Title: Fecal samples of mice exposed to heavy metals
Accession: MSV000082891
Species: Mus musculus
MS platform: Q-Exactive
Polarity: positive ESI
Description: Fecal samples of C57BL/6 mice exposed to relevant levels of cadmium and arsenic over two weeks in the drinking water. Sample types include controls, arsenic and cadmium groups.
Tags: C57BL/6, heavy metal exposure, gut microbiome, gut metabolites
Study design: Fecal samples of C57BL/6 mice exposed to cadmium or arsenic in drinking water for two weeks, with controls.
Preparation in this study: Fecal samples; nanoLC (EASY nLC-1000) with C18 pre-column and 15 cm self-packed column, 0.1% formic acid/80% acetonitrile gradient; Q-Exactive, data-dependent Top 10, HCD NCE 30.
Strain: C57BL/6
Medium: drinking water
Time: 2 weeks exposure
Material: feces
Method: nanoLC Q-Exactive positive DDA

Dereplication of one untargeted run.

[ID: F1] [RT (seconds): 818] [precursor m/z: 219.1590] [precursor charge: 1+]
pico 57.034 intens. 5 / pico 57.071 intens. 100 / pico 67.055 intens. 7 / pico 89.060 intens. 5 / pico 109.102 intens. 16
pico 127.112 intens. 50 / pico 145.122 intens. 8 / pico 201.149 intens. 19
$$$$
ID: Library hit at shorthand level: MG 8:0 | C11H22O4 | [M+H]+. Branching and the place of the chain on the backbone are not determined. Belongs to monoacylglycerol.
Annotated peaks: m/z 201.149 C11H21O3+ (loss of H2O) | m/z 145.122 C8H17O2+ (loss of C3H6O2) | m/z 127.112 C8H15O+ (loss of C3H8O3) | m/z 109.102 C8H13+ (loss of C3H10O4) | m/z 89.060 C4H9O2+ (loss of C7H14O2) | m/z 67.055 C5H7+ (loss of C6H16O4) | m/z 57.071 C4H9+ (loss of C7H14O4) | m/z 57.034 C3H5O+ (loss of C8H18O3)

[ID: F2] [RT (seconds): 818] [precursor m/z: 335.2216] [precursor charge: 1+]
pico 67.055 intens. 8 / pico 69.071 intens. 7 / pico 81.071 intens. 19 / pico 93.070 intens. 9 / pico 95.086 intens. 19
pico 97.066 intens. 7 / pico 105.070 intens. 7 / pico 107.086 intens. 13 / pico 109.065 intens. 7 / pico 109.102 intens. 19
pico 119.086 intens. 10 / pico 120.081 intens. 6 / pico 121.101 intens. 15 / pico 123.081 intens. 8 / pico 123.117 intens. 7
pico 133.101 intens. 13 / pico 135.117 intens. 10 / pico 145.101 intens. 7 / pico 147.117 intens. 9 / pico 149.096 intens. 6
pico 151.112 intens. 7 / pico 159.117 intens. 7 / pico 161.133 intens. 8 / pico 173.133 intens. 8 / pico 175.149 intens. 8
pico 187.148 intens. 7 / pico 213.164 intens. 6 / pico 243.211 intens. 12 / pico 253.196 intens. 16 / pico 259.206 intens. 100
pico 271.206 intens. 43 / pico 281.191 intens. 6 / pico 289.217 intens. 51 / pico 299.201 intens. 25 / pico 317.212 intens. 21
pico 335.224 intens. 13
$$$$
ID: The ion is C20H31O4+. (p = 1.00).
Annotated peaks: m/z 335.224 C20H31O4+ (precursor) | m/z 317.212 C20H29O3+ (loss of H2O) | m/z 299.201 C20H27O2+ (loss of 2 H2O) | m/z 289.217 C19H29O2+ (loss of CH2O2) | m/z 281.191 C20H25O+ (loss of 3 H2O) | m/z 271.206 C19H27O+ (loss of CH2O2 + H2O) | m/z 259.206 C18H27O+ (loss of C2H4O3) | m/z 253.196 C19H25+ (loss of CH6O4) | m/z 243.211 C18H27+ (loss of C2H4O4) | m/z 213.164 C16H21+ (loss of C4H10O4) | m/z 187.148 C14H19+ (loss of C6H12O4) | m/z 175.149 C13H19+ (loss of C7H12O4) | m/z 173.133 C13H17+ (loss of C7H14O4) | m/z 161.133 C12H17+ (loss of C8H14O4) | m/z 159.117 C12H15+ (loss of C8H16O4) | m/z 151.112 C10H15O+ (loss of C10H16O3) | m/z 149.096 C10H13O+ (loss of C10H18O3) | m/z 147.117 C11H15+ (loss of C9H16O4) | m/z 145.101 C11H13+ (loss of C9H18O4) | m/z 135.117 C10H15+ | m/z 133.101 C10H13+ | m/z 123.117 C9H15+ | m/z 123.081 C8H11O+ | m/z 121.101 C9H13+ | m/z 119.086 C9H11+ | m/z 109.102 C8H13+ | m/z 109.065 C7H9O+ | m/z 107.086 C8H11+ | m/z 105.070 C8H9+ | m/z 97.066 C6H9O+ | m/z 95.086 C7H11+ | m/z 93.070 C7H9+ | m/z 81.071 C6H9+ | m/z 69.071 C5H9+ | m/z 67.055 C5H7+

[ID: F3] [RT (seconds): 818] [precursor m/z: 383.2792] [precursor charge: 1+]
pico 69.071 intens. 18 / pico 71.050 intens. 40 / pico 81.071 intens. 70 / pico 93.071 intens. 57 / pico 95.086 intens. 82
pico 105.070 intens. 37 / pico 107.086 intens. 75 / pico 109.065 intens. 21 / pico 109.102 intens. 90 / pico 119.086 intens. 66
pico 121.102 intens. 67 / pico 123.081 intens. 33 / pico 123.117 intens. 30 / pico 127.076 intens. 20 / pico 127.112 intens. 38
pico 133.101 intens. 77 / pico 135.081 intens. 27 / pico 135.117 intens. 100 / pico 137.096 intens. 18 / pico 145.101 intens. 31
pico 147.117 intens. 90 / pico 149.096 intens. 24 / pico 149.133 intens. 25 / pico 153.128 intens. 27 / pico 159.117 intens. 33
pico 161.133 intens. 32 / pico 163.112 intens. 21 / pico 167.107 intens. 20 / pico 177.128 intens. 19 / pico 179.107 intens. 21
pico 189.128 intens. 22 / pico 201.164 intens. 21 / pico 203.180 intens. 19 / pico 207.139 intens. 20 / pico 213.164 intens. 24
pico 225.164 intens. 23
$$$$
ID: Ion C22H39O5+, likely [M+H]+ of C22H38O5; structure open. Class: Prenol lipids. (p = 0.94).
Annotated peaks: m/z 207.139 C13H19O2+ (loss of C9H20O3) | m/z 203.180 C15H23+ (loss of C7H16O5) | m/z 201.164 C15H21+ (loss of C7H18O5) | m/z 189.128 C13H17O+ (loss of C9H22O4) | m/z 179.107 C11H15O2+ | m/z 177.128 C12H17O+ | m/z 167.107 C10H15O2+ | m/z 163.112 C11H15O+ | m/z 161.133 C12H17+ | m/z 159.117 C12H15+ | m/z 153.128 C10H17O+ | m/z 149.133 C11H17+ | m/z 149.096 C10H13O+ | m/z 147.117 C11H15+ | m/z 145.101 C11H13+ | m/z 137.096 C9H13O+ | m/z 135.117 C10H15+ | m/z 135.081 C9H11O+ | m/z 133.101 C10H13+ | m/z 127.112 C8H15O+ | m/z 127.076 C7H11O2+ | m/z 123.117 C9H15+ | m/z 123.081 C8H11O+ | m/z 121.102 C9H13+ | m/z 119.086 C9H11+ | m/z 109.102 C8H13+ | m/z 109.065 C7H9O+ | m/z 107.086 C8H11+ | m/z 105.070 C8H9+ | m/z 95.086 C7H11+ | m/z 93.071 C7H9+ | m/z 81.071 C6H9+ | m/z 71.050 C4H7O+ | m/z 69.071 C5H9+

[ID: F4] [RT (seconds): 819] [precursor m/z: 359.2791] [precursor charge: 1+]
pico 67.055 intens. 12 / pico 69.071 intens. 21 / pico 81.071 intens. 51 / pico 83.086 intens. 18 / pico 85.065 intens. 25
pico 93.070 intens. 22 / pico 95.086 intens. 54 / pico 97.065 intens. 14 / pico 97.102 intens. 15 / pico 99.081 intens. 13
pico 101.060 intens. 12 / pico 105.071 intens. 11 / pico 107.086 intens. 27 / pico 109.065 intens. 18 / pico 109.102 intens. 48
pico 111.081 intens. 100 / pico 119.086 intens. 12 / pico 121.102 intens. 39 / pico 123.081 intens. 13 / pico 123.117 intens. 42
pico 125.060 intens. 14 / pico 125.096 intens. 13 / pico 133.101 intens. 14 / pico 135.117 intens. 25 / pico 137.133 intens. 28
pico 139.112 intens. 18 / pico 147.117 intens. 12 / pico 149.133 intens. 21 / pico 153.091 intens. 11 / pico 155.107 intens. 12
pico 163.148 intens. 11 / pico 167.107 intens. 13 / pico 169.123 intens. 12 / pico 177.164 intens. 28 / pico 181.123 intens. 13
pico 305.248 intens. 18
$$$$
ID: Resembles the [M+H]+ spectrum of FA 18:1;O2 (m/z 315.2530); the precursor differs by +C2H4O. So [M+H]+ of C20H38O5. The scaffold is a hypothesis.
Annotated peaks: m/z 305.248 C20H33O2+ (loss of 3 H2O) | m/z 169.123 C10H17O2+ (loss of C10H22O3) | m/z 155.107 C9H15O2+ | m/z 149.133 C11H17+ | m/z 147.117 C11H15+ | m/z 139.112 C9H15O+ | m/z 137.133 C10H17+ | m/z 135.117 C10H15+ | m/z 125.096 C8H13O+ | m/z 123.117 C9H15+ | m/z 123.081 C8H11O+ | m/z 121.102 C9H13+ | m/z 119.086 C9H11+ | m/z 111.081 C7H11O+ | m/z 109.102 C8H13+ | m/z 107.086 C8H11+ | m/z 105.071 C8H9+ | m/z 99.081 C6H11O+ | m/z 97.102 C7H13+ | m/z 97.065 C6H9O+ | m/z 95.086 C7H11+ | m/z 93.070 C7H9+ | m/z 85.065 C5H9O+ | m/z 83.086 C6H11+ | m/z 81.071 C6H9+ | m/z 69.071 C5H9+ | m/z 67.055 C5H7+

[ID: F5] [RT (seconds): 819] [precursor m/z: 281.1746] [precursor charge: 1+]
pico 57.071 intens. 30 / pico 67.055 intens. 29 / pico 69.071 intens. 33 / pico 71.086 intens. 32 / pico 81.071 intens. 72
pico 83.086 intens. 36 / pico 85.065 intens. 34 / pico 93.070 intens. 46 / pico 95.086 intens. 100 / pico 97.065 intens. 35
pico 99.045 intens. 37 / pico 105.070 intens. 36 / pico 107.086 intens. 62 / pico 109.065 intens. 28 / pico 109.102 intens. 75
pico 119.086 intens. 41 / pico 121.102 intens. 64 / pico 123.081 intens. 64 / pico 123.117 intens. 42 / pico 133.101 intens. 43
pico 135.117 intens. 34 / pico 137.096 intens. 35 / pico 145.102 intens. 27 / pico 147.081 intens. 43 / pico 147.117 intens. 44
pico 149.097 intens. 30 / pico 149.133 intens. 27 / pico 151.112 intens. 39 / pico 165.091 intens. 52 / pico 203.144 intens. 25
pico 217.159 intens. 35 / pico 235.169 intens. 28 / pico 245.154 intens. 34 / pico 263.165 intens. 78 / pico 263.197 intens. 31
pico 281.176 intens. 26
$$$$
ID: Best ion formula, uncertain: C16H25O4+. (p = 0.78).
Annotated peaks: m/z 281.176 C16H25O4+ (precursor) | m/z 263.165 C16H23O3+ (loss of H2O) | m/z 245.154 C16H21O2+ (loss of 2 H2O) | m/z 235.169 C15H23O2+ (loss of CH2O2) | m/z 217.159 C15H21O+ (loss of CH2O2 + H2O) | m/z 203.144 C14H19O+ (loss of C2H6O3) | m/z 165.091 C10H13O2+ (loss of C6H12O2) | m/z 151.112 C10H15O+ (loss of C6H10O3) | m/z 149.133 C11H17+ (loss of C5H8O4) | m/z 149.097 C10H13O+ (loss of C6H12O3) | m/z 147.117 C11H15+ (loss of C5H10O4) | m/z 147.081 C10H11O+ (loss of C6H14O3) | m/z 145.102 C11H13+ (loss of C5H12O4) | m/z 137.096 C9H13O+ (loss of C7H12O3) | m/z 135.117 C10H15+ (loss of C6H10O4) | m/z 133.101 C10H13+ (loss of C6H12O4) | m/z 123.117 C9H15+ (loss of C7H10O4) | m/z 123.081 C8H11O+ (loss of C8H14O3) | m/z 121.102 C9H13+ (loss of C7H12O4) | m/z 119.086 C9H11+ (loss of C7H14O4) | m/z 109.102 C8H13+ (loss of C8H12O4) | m/z 109.065 C7H9O+ (loss of C9H16O3) | m/z 107.086 C8H11+ (loss of C8H14O4) | m/z 105.070 C8H9+ (loss of C8H16O4) | m/z 99.045 C5H7O2+ (loss of C11H18O2) | m/z 97.065 C6H9O+ (loss of C10H16O3) | m/z 95.086 C7H11+ (loss of C9H14O4) | m/z 93.070 C7H9+ (loss of C9H16O4) | m/z 85.065 C5H9O+ (loss of C11H16O3) | m/z 83.086 C6H11+ (loss of C10H14O4) | m/z 81.071 C6H9+ | m/z 71.086 C5H11+ | m/z 69.071 C5H9+ | m/z 67.055 C5H7+ | m/z 57.071 C4H9+

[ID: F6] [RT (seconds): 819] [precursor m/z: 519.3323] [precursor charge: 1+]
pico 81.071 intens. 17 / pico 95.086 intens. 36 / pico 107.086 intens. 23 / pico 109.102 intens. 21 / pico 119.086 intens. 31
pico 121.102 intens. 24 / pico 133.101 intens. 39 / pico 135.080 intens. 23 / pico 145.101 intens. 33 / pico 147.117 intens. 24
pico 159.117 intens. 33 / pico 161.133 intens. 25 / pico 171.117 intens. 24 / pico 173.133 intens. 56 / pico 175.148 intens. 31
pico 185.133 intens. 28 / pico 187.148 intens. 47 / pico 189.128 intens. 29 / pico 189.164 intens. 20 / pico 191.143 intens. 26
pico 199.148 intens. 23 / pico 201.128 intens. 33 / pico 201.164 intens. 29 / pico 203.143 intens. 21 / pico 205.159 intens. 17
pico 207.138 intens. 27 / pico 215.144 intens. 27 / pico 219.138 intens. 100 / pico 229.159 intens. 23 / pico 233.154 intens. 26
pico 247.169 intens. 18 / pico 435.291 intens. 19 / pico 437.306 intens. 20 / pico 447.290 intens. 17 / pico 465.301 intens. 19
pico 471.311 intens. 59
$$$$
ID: Ion C30H47O7+, likely [M+H]+ of C30H46O7; structure open. (p = 0.95).
Annotated peaks: m/z 471.311 C29H43O5+ (loss of CH4O2) | m/z 465.301 C30H41O4+ (loss of 3 H2O) | m/z 447.290 C30H39O3+ (loss of H8O4) | m/z 437.306 C29H41O3+ (loss of CH6O4) | m/z 435.291 C29H39O3+ (loss of CH8O4) | m/z 247.169 C16H23O2+ | m/z 233.154 C15H21O2+ | m/z 229.159 C16H21O+ | m/z 219.138 C14H19O2+ | m/z 215.144 C15H19O+ | m/z 207.138 C13H19O2+ | m/z 205.159 C14H21O+ | m/z 203.143 C14H19O+ | m/z 201.164 C15H21+ | m/z 201.128 C14H17O+ | m/z 199.148 C15H19+ | m/z 191.143 C13H19O+ | m/z 189.164 C14H21+ | m/z 189.128 C13H17O+ | m/z 187.148 C14H19+ | m/z 185.133 C14H17+ | m/z 175.148 C13H19+ | m/z 173.133 C13H17+ | m/z 171.117 C13H15+ | m/z 161.133 C12H17+ | m/z 159.117 C12H15+ | m/z 147.117 C11H15+ | m/z 145.101 C11H13+ | m/z 135.080 C9H11O+ | m/z 133.101 C10H13+ | m/z 121.102 C9H13+ | m/z 119.086 C9H11+ | m/z 109.102 C8H13+ | m/z 107.086 C8H11+ | m/z 95.086 C7H11+ | m/z 81.071 C6H9+

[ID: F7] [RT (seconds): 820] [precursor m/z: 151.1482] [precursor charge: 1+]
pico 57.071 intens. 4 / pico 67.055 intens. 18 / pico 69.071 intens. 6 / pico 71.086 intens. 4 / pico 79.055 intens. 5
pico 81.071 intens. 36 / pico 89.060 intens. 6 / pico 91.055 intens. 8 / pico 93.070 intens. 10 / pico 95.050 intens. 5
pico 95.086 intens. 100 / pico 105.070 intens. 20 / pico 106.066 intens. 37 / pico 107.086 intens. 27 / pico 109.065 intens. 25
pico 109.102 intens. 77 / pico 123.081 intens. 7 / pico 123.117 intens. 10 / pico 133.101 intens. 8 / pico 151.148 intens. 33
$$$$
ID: The ion is C11H19+. (p = 1.00).
Annotated peaks: m/z 151.148 C11H19+ (precursor) | m/z 123.117 C9H15+ (loss of C2H4) | m/z 109.102 C8H13+ (loss of C3H6) | m/z 107.086 C8H11+ (loss of C3H8) | m/z 95.086 C7H11+ (loss of C4H8) | m/z 93.070 C7H9+ (loss of C4H10) | m/z 81.071 C6H9+ (loss of C5H10) | m/z 79.055 C6H7+ (loss of C5H12) | m/z 71.086 C5H11+ (loss of C6H8) | m/z 69.071 C5H9+ (loss of C6H10) | m/z 67.055 C5H7+ (loss of C6H12) | m/z 57.071 C4H9+ (loss of C7H10)

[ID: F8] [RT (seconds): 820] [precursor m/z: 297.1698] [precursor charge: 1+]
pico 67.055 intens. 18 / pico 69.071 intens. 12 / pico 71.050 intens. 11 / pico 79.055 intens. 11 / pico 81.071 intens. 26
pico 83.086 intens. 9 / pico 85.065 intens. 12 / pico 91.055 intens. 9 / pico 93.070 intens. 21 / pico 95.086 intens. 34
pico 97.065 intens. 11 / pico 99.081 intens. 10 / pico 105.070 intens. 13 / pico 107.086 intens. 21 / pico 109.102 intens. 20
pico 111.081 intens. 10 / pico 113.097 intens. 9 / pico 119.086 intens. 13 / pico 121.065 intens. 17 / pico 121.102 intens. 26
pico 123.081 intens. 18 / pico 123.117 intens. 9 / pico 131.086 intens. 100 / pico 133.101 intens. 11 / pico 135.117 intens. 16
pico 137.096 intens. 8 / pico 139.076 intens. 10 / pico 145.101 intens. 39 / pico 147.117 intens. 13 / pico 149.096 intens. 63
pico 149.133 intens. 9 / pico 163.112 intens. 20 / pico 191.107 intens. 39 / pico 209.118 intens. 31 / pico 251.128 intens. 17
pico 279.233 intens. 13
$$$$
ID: The ion is C16H25O5+. (p = 0.99).
Annotated peaks: m/z 251.128 C14H19O4+ (loss of C2H6O) | m/z 209.118 C12H17O3+ (loss of C4H8O2) | m/z 191.107 C12H15O2+ (loss of C4H10O3) | m/z 163.112 C11H15O+ (loss of C5H10O4) | m/z 149.133 C11H17+ (loss of C5H8O5) | m/z 149.096 C10H13O+ (loss of C6H12O4) | m/z 147.117 C11H15+ (loss of C5H10O5) | m/z 145.101 C11H13+ (loss of C5H12O5) | m/z 139.076 C8H11O2+ (loss of C8H14O3) | m/z 137.096 C9H13O+ (loss of C7H12O4) | m/z 135.117 C10H15+ (loss of C6H10O5) | m/z 133.101 C10H13+ (loss of C6H12O5) | m/z 131.086 C10H11+ (loss of C6H14O5) | m/z 123.117 C9H15+ (loss of C7H10O5) | m/z 123.081 C8H11O+ (loss of C8H14O4) | m/z 121.102 C9H13+ (loss of C7H12O5) | m/z 121.065 C8H9O+ (loss of C8H16O4) | m/z 119.086 C9H11+ (loss of C7H14O5) | m/z 113.097 C7H13O+ (loss of C9H12O4) | m/z 111.081 C7H11O+ (loss of C9H14O4) | m/z 109.102 C8H13+ (loss of C8H12O5) | m/z 107.086 C8H11+ (loss of C8H14O5) | m/z 105.070 C8H9+ (loss of C8H16O5) | m/z 99.081 C6H11O+ (loss of C10H14O4) | m/z 97.065 C6H9O+ | m/z 95.086 C7H11+ | m/z 93.070 C7H9+ | m/z 91.055 C7H7+ | m/z 85.065 C5H9O+ | m/z 83.086 C6H11+ | m/z 81.071 C6H9+ | m/z 79.055 C6H7+ | m/z 71.050 C4H7O+ | m/z 69.071 C5H9+ | m/z 67.055 C5H7+

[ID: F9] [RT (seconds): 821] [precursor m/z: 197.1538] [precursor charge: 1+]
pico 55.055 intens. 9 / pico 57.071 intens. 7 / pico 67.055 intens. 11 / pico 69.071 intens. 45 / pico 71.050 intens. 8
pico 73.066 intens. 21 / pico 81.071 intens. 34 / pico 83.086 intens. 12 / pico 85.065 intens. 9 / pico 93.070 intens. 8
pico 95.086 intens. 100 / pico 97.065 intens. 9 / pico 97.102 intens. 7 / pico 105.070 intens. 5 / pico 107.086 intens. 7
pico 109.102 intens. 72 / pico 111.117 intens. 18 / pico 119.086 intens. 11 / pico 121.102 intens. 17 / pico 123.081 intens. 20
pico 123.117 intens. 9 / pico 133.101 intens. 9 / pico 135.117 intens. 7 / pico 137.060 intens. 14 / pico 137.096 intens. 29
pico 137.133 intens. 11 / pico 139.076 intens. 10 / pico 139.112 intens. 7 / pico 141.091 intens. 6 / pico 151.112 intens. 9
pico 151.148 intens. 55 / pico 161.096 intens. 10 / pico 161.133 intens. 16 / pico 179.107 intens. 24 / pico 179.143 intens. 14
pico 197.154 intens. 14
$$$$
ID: The ion is C12H21O2+. (p = 1.00).
Annotated peaks: m/z 197.154 C12H21O2+ (precursor) | m/z 179.143 C12H19O+ (loss of H2O) | m/z 161.133 C12H17+ (loss of 2 H2O) | m/z 151.148 C11H19+ (loss of CH2O2) | m/z 151.112 C10H15O+ (loss of C2H6O) | m/z 141.091 C8H13O2+ (loss of C4H8) | m/z 139.112 C9H15O+ (loss of C3H6O) | m/z 139.076 C8H11O2+ (loss of C4H10) | m/z 137.133 C10H17+ (loss of C2H4O2) | m/z 137.096 C9H13O+ (loss of C3H8O) | m/z 135.117 C10H15+ (loss of C2H6O2) | m/z 133.101 C10H13+ (loss of C2H8O2) | m/z 123.117 C9H15+ (loss of C3H6O2) | m/z 123.081 C8H11O+ (loss of C4H10O) | m/z 121.102 C9H13+ (loss of C3H8O2) | m/z 119.086 C9H11+ (loss of C3H10O2) | m/z 111.117 C8H15+ (loss of C4H6O2) | m/z 109.102 C8H13+ (loss of C4H8O2) | m/z 107.086 C8H11+ (loss of C4H10O2) | m/z 105.070 C8H9+ (loss of C4H12O2) | m/z 97.102 C7H13+ (loss of C5H8O2) | m/z 97.065 C6H9O+ (loss of C6H12O) | m/z 95.086 C7H11+ (loss of C5H10O2) | m/z 93.070 C7H9+ (loss of C5H12O2) | m/z 85.065 C5H9O+ (loss of C7H12O) | m/z 83.086 C6H11+ (loss of C6H10O2) | m/z 81.071 C6H9+ (loss of C6H12O2) | m/z 73.066 C4H9O+ (loss of C8H12O) | m/z 71.050 C4H7O+ (loss of C8H14O) | m/z 69.071 C5H9+ (loss of C7H12O2) | m/z 67.055 C5H7+ (loss of C7H14O2) | m/z 57.071 C4H9+ (loss of C8H12O2) | m/z 55.055 C4H7+ (loss of C8H14O2)

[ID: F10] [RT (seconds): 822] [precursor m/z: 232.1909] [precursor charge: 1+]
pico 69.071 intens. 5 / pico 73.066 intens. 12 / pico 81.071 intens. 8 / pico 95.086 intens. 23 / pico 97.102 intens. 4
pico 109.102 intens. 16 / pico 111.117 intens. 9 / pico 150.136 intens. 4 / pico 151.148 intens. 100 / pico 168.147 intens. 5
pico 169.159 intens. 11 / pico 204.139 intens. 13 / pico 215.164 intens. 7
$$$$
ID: The ion is C12H26NO3+. (p = 1.00).
Annotated peaks: m/z 169.159 C11H21O+ (loss of CH5NO2) | m/z 151.148 C11H19+ (loss of CH7NO3) | m/z 111.117 C8H15+ (loss of C4H11NO3) | m/z 109.102 C8H13+ (loss of C4H13NO3) | m/z 97.102 C7H13+ (loss of C5H13NO3) | m/z 95.086 C7H11+ (loss of C5H15NO3) | m/z 81.071 C6H9+ (loss of C6H17NO3) | m/z 73.066 C4H9O+ (loss of C8H17NO2) | m/z 69.071 C5H9+ (loss of C7H17NO3)

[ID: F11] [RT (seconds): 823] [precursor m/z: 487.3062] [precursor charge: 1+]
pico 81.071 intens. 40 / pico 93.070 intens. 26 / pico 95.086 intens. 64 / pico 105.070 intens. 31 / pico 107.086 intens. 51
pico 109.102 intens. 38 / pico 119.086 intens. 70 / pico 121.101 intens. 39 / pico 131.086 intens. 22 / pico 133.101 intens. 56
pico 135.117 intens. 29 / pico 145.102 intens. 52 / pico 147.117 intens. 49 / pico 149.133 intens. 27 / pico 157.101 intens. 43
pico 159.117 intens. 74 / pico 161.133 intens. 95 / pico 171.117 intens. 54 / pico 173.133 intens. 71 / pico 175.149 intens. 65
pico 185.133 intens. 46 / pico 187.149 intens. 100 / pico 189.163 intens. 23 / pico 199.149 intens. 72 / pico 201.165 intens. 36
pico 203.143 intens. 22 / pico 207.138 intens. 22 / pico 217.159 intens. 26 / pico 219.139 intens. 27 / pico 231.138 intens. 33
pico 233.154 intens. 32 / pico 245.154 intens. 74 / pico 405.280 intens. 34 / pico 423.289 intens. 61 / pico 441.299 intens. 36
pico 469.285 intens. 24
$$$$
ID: The ion is C29H43O6+. (p = 1.00).
Annotated peaks: m/z 423.289 C28H39O3+ (loss of CH2O2 + H2O) | m/z 405.280 C28H37O2+ (loss of CH6O4) | m/z 245.154 C16H21O2+ | m/z 233.154 C15H21O2+ | m/z 231.138 C15H19O2+ | m/z 219.139 C14H19O2+ | m/z 217.159 C15H21O+ | m/z 207.138 C13H19O2+ | m/z 203.143 C14H19O+ | m/z 201.165 C15H21+ | m/z 199.149 C15H19+ | m/z 187.149 C14H19+ | m/z 185.133 C14H17+ | m/z 175.149 C13H19+ | m/z 173.133 C13H17+ | m/z 171.117 C13H15+ | m/z 161.133 C12H17+ | m/z 159.117 C12H15+ | m/z 157.101 C12H13+ | m/z 149.133 C11H17+ | m/z 147.117 C11H15+ | m/z 145.102 C11H13+ | m/z 135.117 C10H15+ | m/z 133.101 C10H13+ | m/z 131.086 C10H11+ | m/z 121.101 C9H13+ | m/z 119.086 C9H11+ | m/z 109.102 C8H13+ | m/z 107.086 C8H11+ | m/z 105.070 C8H9+ | m/z 95.086 C7H11+ | m/z 93.070 C7H9+ | m/z 81.071 C6H9+

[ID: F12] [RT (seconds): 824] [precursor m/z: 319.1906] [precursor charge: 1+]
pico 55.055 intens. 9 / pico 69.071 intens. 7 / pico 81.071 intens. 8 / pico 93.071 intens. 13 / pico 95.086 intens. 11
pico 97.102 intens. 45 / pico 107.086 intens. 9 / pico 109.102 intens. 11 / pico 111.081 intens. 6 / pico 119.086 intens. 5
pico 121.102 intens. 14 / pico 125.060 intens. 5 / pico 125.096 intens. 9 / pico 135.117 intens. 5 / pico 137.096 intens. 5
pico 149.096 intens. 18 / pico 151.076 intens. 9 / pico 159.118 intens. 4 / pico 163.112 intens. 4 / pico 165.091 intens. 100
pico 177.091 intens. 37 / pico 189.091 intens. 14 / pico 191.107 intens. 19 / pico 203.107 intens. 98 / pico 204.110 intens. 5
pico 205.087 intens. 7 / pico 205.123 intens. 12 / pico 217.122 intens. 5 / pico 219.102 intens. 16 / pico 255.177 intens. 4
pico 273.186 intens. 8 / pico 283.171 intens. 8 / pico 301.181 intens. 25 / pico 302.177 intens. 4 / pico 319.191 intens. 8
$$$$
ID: The ion is C19H27O4+. (p = 1.00).
Annotated peaks: m/z 319.191 C19H27O4+ (precursor) | m/z 301.181 C19H25O3+ (loss of H2O) | m/z 283.171 C19H23O2+ (loss of 2 H2O) | m/z 273.186 C18H25O2+ (loss of CH2O2) | m/z 255.177 C18H23O+ (loss of CH2O2 + H2O) | m/z 219.102 C13H15O3+ (loss of C6H12O) | m/z 217.122 C14H17O2+ (loss of C5H10O2) | m/z 205.123 C13H17O2+ (loss of C6H10O2) | m/z 205.087 C12H13O3+ (loss of C7H14O) | m/z 203.107 C13H15O2+ (loss of C6H12O2) | m/z 191.107 C12H15O2+ (loss of C7H12O2) | m/z 189.091 C12H13O2+ (loss of C7H14O2) | m/z 177.091 C11H13O2+ (loss of C8H14O2) | m/z 165.091 C10H13O2+ (loss of C9H14O2) | m/z 163.112 C11H15O+ (loss of C8H12O3) | m/z 159.118 C12H15+ (loss of C7H12O4) | m/z 151.076 C9H11O2+ (loss of C10H16O2) | m/z 149.096 C10H13O+ (loss of C9H14O3) | m/z 137.096 C9H13O+ (loss of C10H14O3) | m/z 135.117 C10H15+ (loss of C9H12O4) | m/z 125.096 C8H13O+ (loss of C11H14O3) | m/z 125.060 C7H9O2+ (loss of C12H18O2) | m/z 121.102 C9H13+ (loss of C10H14O4) | m/z 119.086 C9H11+ | m/z 111.081 C7H11O+ | m/z 109.102 C8H13+ | m/z 107.086 C8H11+ | m/z 97.102 C7H13+ | m/z 95.086 C7H11+ | m/z 93.071 C7H9+ | m/z 81.071 C6H9+ | m/z 69.071 C5H9+ | m/z 55.055 C4H7+

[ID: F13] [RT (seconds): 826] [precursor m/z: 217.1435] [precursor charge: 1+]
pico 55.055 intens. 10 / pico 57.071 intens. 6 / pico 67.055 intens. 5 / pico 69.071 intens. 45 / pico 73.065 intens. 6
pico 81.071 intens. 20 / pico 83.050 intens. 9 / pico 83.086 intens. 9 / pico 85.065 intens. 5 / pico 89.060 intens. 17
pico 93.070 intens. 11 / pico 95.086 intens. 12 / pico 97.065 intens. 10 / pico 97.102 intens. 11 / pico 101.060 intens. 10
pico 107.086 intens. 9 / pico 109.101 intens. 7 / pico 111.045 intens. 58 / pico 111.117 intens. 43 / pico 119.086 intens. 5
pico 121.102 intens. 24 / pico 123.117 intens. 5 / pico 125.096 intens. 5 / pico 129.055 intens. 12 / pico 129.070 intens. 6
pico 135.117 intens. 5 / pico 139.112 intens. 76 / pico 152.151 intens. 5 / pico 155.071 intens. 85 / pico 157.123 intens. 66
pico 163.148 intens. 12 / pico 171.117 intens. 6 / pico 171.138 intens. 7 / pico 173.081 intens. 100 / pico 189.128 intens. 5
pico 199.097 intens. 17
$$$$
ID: Ion C11H21O4+, likely [M+H]+ of C11H20O4; structure open. (p = 0.93).
Chance of each structure for C11H20O4 [M+H]+: Undecanedioic acid, O=C(O)CCCCCCCCCC(=O)O (8%) | 10-Methoxy-10-oxodecanoic acid, COC(=O)CCCCCCCCC(=O)O (6%) | other (86%)
Annotated peaks: m/z 173.081 C8H13O4+ (loss of C3H8) | m/z 171.138 C10H19O2+ (loss of CH2O2) | m/z 157.123 C9H17O2+ (loss of C2H4O2) | m/z 155.071 C8H11O3+ (loss of C3H10O) | m/z 139.112 C9H15O+ (loss of C2H6O3) | m/z 135.117 C10H15+ (loss of CH6O4) | m/z 129.070 C10H9+ (loss of CH12O4) | m/z 129.055 C6H9O3+ (loss of C5H12O) | m/z 125.096 C8H13O+ (loss of C3H8O3) | m/z 123.117 C9H15+ (loss of C2H6O4) | m/z 121.102 C9H13+ (loss of C2H8O4) | m/z 119.086 C9H11+ (loss of C2H10O4) | m/z 111.117 C8H15+ (loss of C3H6O4) | m/z 111.045 C6H7O2+ (loss of C5H14O2) | m/z 109.101 C8H13+ (loss of C3H8O4) | m/z 107.086 C8H11+ (loss of C3H10O4) | m/z 101.060 C5H9O2+ (loss of C6H12O2) | m/z 97.102 C7H13+ (loss of C4H8O4) | m/z 97.065 C6H9O+ (loss of C5H12O3) | m/z 95.086 C7H11+ (loss of C4H10O4) | m/z 93.070 C7H9+ (loss of C4H12O4) | m/z 89.060 C4H9O2+ (loss of C7H12O2) | m/z 85.065 C5H9O+ (loss of C6H12O3) | m/z 83.086 C6H11+ (loss of C5H10O4) | m/z 83.050 C5H7O+ (loss of C6H14O3) | m/z 81.071 C6H9+ (loss of C5H12O4) | m/z 73.065 C4H9O+ (loss of C7H12O3) | m/z 69.071 C5H9+ (loss of C6H12O4) | m/z 67.055 C5H7+ (loss of C6H14O4) | m/z 57.071 C4H9+ (loss of C7H12O4) | m/z 55.055 C4H7+ (loss of C7H14O4)

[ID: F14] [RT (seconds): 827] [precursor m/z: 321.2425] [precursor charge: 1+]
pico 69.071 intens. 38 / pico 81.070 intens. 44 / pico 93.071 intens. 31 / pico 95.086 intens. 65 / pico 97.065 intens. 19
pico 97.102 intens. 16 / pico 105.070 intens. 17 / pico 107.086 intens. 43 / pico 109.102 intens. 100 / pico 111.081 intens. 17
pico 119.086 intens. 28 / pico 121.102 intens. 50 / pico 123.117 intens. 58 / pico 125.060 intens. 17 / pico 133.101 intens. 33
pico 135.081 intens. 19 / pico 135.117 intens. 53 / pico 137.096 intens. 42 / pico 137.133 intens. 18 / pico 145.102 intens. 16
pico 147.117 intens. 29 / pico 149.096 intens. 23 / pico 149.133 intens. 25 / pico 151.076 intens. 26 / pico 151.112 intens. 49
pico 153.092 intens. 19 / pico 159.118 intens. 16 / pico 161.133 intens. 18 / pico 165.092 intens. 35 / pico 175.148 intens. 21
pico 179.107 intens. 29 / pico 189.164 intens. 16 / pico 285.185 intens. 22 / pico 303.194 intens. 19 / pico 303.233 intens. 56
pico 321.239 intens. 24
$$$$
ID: The ion is C20H33O3+. (p = 1.00).
Annotated peaks: m/z 303.233 C20H31O2+ (loss of H2O) | m/z 189.164 C14H21+ (loss of C6H12O3) | m/z 179.107 C11H15O2+ (loss of C9H18O) | m/z 175.148 C13H19+ (loss of C7H14O3) | m/z 165.092 C10H13O2+ (loss of C10H20O) | m/z 161.133 C12H17+ (loss of C8H16O3) | m/z 159.118 C12H15+ (loss of C8H18O3) | m/z 153.092 C9H13O2+ (loss of C11H20O) | m/z 151.112 C10H15O+ (loss of C10H18O2) | m/z 151.076 C9H11O2+ (loss of C11H22O) | m/z 149.133 C11H17+ (loss of C9H16O3) | m/z 149.096 C10H13O+ (loss of C10H20O2) | m/z 147.117 C11H15+ (loss of C9H18O3) | m/z 145.102 C11H13+ (loss of C9H20O3) | m/z 137.133 C10H17+ (loss of C10H16O3) | m/z 137.096 C9H13O+ (loss of C11H20O2) | m/z 135.117 C10H15+ (loss of C10H18O3) | m/z 135.081 C9H11O+ (loss of C11H22O2) | m/z 133.101 C10H13+ (loss of C10H20O3) | m/z 125.060 C7H9O2+ (loss of C13H24O) | m/z 123.117 C9H15+ (loss of C11H18O3) | m/z 121.102 C9H13+ | m/z 119.086 C9H11+ | m/z 111.081 C7H11O+ | m/z 109.102 C8H13+ | m/z 107.086 C8H11+ | m/z 105.070 C8H9+ | m/z 97.102 C7H13+ | m/z 97.065 C6H9O+ | m/z 95.086 C7H11+ | m/z 93.071 C7H9+ | m/z 81.070 C6H9+ | m/z 69.071 C5H9+

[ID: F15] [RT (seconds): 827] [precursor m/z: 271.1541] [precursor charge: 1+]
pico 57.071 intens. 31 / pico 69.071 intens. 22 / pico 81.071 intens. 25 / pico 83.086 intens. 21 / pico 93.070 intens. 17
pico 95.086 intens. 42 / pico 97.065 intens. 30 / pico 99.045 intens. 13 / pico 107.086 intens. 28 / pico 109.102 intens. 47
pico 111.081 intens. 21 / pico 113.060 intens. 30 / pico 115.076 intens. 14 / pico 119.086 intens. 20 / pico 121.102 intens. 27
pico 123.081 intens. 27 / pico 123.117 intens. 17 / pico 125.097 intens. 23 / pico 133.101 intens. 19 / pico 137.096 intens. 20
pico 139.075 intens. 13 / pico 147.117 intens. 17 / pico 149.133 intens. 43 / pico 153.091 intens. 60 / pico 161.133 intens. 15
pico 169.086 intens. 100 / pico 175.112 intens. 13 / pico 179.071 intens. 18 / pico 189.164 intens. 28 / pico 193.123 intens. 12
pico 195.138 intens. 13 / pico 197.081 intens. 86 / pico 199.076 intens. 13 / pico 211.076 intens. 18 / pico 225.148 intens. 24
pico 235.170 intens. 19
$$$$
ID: The ion is C14H23O5+. (p = 0.91).
Annotated peaks: m/z 197.081 C10H13O4+ (loss of C4H10O) | m/z 195.138 C12H19O2+ (loss of C2H4O3) | m/z 193.123 C12H17O2+ (loss of C2H6O3) | m/z 175.112 C12H15O+ (loss of C2H8O4) | m/z 169.086 C9H13O3+ (loss of C5H10O2) | m/z 161.133 C12H17+ (loss of C2H6O5) | m/z 153.091 C9H13O2+ (loss of C5H10O3) | m/z 149.133 C11H17+ (loss of C3H6O5) | m/z 147.117 C11H15+ (loss of C3H8O5) | m/z 139.075 C8H11O2+ (loss of C6H12O3) | m/z 137.096 C9H13O+ (loss of C5H10O4) | m/z 133.101 C10H13+ (loss of C4H10O5) | m/z 125.097 C8H13O+ (loss of C6H10O4) | m/z 123.117 C9H15+ (loss of C5H8O5) | m/z 123.081 C8H11O+ (loss of C6H12O4) | m/z 121.102 C9H13+ (loss of C5H10O5) | m/z 119.086 C9H11+ (loss of C5H12O5) | m/z 115.076 C6H11O2+ (loss of C8H12O3) | m/z 113.060 C6H9O2+ (loss of C8H14O3) | m/z 111.081 C7H11O+ (loss of C7H12O4) | m/z 109.102 C8H13+ (loss of C6H10O5) | m/z 107.086 C8H11+ (loss of C6H12O5) | m/z 99.045 C5H7O2+ (loss of C9H16O3) | m/z 97.065 C6H9O+ (loss of C8H14O4) | m/z 95.086 C7H11+ (loss of C7H12O5) | m/z 93.070 C7H9+ (loss of C7H14O5) | m/z 83.086 C6H11+ (loss of C8H12O5) | m/z 81.071 C6H9+ (loss of C8H14O5) | m/z 69.071 C5H9+ | m/z 57.071 C4H9+

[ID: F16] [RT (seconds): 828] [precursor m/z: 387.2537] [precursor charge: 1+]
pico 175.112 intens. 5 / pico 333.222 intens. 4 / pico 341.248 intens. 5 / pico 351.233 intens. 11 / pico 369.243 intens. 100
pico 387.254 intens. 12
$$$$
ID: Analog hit: 12-Ketolithocholic acid | CC(CCC(=O)O)C1CCC2C3CCC4CC(O)CCC4(C)C3CC(=O)C12C | [M+H-H2O]+ | delta +13.9793 | +O -H2. Ion formula C24H35O4+. The link is tentative.
Annotated peaks: m/z 387.254 C24H35O4+ (precursor) | m/z 369.243 C24H33O3+ (loss of H2O) | m/z 351.233 C24H31O2+ (loss of 2 H2O) | m/z 341.248 C23H33O2+ (loss of CH2O2) | m/z 333.222 C24H29O+ (loss of 3 H2O) | m/z 175.112 C12H15O+

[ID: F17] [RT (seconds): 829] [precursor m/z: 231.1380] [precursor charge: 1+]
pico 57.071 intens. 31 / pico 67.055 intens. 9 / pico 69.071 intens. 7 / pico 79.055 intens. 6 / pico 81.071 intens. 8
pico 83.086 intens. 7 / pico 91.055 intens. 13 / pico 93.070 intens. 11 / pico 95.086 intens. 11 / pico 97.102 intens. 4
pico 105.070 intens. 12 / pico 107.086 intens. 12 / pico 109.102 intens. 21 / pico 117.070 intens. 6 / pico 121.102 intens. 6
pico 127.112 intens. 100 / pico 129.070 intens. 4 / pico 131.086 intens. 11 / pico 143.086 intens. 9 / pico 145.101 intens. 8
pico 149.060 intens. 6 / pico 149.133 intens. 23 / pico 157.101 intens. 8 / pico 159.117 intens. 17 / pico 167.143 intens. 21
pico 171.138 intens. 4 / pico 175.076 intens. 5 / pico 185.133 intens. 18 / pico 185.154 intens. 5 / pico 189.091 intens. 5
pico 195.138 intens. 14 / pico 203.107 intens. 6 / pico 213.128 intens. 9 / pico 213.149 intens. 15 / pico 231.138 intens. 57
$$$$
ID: The ion is C15H19O2+. (p = 1.00).
Annotated peaks: m/z 231.138 C15H19O2+ (precursor) | m/z 213.128 C15H17O+ (loss of H2O) | m/z 203.107 C13H15O2+ (loss of C2H4) | m/z 189.091 C12H13O2+ (loss of C3H6) | m/z 185.133 C14H17+ (loss of CH2O2) | m/z 175.076 C11H11O2+ (loss of C4H8) | m/z 159.117 C12H15+ (loss of C3H4O2) | m/z 157.101 C12H13+ (loss of C3H6O2) | m/z 149.133 C11H17+ (loss of C4H2O2) | m/z 149.060 C9H9O2+ (loss of C6H10) | m/z 145.101 C11H13+ (loss of C4H6O2) | m/z 143.086 C11H11+ (loss of C4H8O2) | m/z 131.086 C10H11+ (loss of C5H8O2) | m/z 129.070 C10H9+ (loss of C5H10O2) | m/z 127.112 C8H15O+ (loss of C7H4O) | m/z 121.102 C9H13+ (loss of C6H6O2) | m/z 117.070 C9H9+ (loss of C6H10O2) | m/z 109.102 C8H13+ (loss of C7H6O2) | m/z 107.086 C8H11+ (loss of C7H8O2) | m/z 105.070 C8H9+ (loss of C7H10O2) | m/z 97.102 C7H13+ (loss of C8H6O2) | m/z 95.086 C7H11+ (loss of C8H8O2) | m/z 93.070 C7H9+ (loss of C8H10O2) | m/z 91.055 C7H7+ (loss of C8H12O2) | m/z 83.086 C6H11+ (loss of C9H8O2) | m/z 81.071 C6H9+ (loss of C9H10O2) | m/z 79.055 C6H7+ (loss of C9H12O2) | m/z 69.071 C5H9+ (loss of C10H10O2) | m/z 67.055 C5H7+ (loss of C10H12O2) | m/z 57.071 C4H9+ (loss of C11H10O2)

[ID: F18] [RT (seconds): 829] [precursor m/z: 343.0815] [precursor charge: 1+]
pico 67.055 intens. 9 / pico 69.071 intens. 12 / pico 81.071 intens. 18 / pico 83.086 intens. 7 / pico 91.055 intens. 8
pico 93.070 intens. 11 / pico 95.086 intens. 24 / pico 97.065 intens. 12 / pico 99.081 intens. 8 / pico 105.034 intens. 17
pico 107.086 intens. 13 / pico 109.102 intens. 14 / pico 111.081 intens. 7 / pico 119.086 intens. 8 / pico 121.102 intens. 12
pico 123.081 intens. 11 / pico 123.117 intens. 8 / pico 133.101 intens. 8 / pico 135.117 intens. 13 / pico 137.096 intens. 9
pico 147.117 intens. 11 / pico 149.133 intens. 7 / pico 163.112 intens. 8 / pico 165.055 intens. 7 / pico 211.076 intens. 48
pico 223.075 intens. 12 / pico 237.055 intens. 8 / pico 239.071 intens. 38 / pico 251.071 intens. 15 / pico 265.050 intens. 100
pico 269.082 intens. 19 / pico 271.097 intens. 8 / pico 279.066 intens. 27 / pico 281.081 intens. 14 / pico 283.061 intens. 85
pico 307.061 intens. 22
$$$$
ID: The ion is C18H15O7+. (p = 1.00).
Annotated peaks: m/z 307.061 C18H11O5+ (loss of 2 H2O) | m/z 283.061 C16H11O5+ (loss of C2H4O2) | m/z 281.081 C17H13O4+ (loss of CH2O3) | m/z 279.066 C17H11O4+ (loss of CH2O2 + H2O) | m/z 271.097 C16H15O4+ (loss of C2O3) | m/z 269.082 C16H13O4+ (loss of C2H2O3) | m/z 265.050 C16H9O4+ (loss of C2H6O3) | m/z 251.071 C16H11O3+ (loss of C2H4O4) | m/z 239.071 C15H11O3+ (loss of C3H4O4) | m/z 237.055 C15H9O3+ (loss of C3H6O4) | m/z 223.075 C15H11O2+ (loss of C3H4O5) | m/z 211.076 C14H11O2+ (loss of C4H4O5) | m/z 165.055 C9H9O3+ (loss of C9H6O4) | m/z 105.034 C7H5O+ | m/z 97.065 C6H9O+ | m/z 93.070 C7H9+ | m/z 91.055 C7H7+ | m/z 81.071 C6H9+ | m/z 67.055 C5H7+
